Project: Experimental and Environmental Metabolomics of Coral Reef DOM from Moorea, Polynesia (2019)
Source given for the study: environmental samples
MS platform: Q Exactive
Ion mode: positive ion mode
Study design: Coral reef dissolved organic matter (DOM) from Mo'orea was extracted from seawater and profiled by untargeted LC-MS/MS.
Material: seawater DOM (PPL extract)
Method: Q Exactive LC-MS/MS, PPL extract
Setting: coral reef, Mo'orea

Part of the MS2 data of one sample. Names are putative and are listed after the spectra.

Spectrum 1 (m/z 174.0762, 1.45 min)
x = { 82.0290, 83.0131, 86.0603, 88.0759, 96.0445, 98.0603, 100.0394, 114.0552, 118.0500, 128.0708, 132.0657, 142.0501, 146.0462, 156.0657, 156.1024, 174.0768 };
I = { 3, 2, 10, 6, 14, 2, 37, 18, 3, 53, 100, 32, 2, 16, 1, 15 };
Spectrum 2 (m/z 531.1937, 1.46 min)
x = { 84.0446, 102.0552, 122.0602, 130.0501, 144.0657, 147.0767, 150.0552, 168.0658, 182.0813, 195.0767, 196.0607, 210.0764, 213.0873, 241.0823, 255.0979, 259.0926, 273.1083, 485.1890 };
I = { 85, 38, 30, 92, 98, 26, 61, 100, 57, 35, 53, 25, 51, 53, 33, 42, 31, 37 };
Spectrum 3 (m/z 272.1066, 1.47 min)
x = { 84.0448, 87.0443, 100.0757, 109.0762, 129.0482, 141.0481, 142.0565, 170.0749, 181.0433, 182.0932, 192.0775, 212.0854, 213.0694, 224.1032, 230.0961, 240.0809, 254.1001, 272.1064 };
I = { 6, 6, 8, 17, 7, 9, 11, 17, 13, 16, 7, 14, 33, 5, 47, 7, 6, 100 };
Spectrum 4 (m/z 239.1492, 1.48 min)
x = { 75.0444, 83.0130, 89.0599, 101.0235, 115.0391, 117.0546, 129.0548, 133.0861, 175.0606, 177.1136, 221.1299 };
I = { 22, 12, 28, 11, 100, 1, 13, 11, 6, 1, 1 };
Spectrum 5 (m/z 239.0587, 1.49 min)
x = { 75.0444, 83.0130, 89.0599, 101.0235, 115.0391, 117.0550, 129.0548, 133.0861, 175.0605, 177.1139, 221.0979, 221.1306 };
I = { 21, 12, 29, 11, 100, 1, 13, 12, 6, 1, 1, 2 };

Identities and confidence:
1 (174.0762): Fragment formulas: 132.0657 C5H10NO3+, 128.0708 C6H10NO2+, 100.0394 C4H6NO2+. C7H12NO4+; most likely C7H11NO4 as [M+H]+. No structure assigned.
2 (531.1937): Assigned ions: 182.0813 C9H12NO3+, 168.0658 C8H10NO3+, 150.0552 C8H8NO2+, 144.0657 C6H10NO3+, 130.0501 C5H8NO3+, 84.0446 C4H6NO+. C21H31N4O12+; most likely C21H30N4O12 as [M+H]+. No structure assigned.
3 (272.1066): Peaks explained: 230.0961 C9H16N3O2S+, 213.0694 C9H13N2O2S+, 170.0749 C7H12N3S+, 109.0762 C6H9N2+. C11H18N3O3S+; most likely C11H17N3O3S as [M+H]+. No structure assigned. Class: Carboxylic acids and derivatives.
Ranked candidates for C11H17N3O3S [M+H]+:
- COC(=O)C(Cc1c(SC)ncn1C)NC(C)=O (in silico) 11%
- something else 89%
4 (239.1492): Fragment formulas: 129.0548 C6H9O3+, 115.0391 C5H7O3+, 89.0599 C4H9O2+, 75.0444 C3H7O2+. C10H23O6+; most likely C10H22O6 as [M+H]+. No structure assigned.
5 (239.0587): Tentative composition C8H15O6S+.
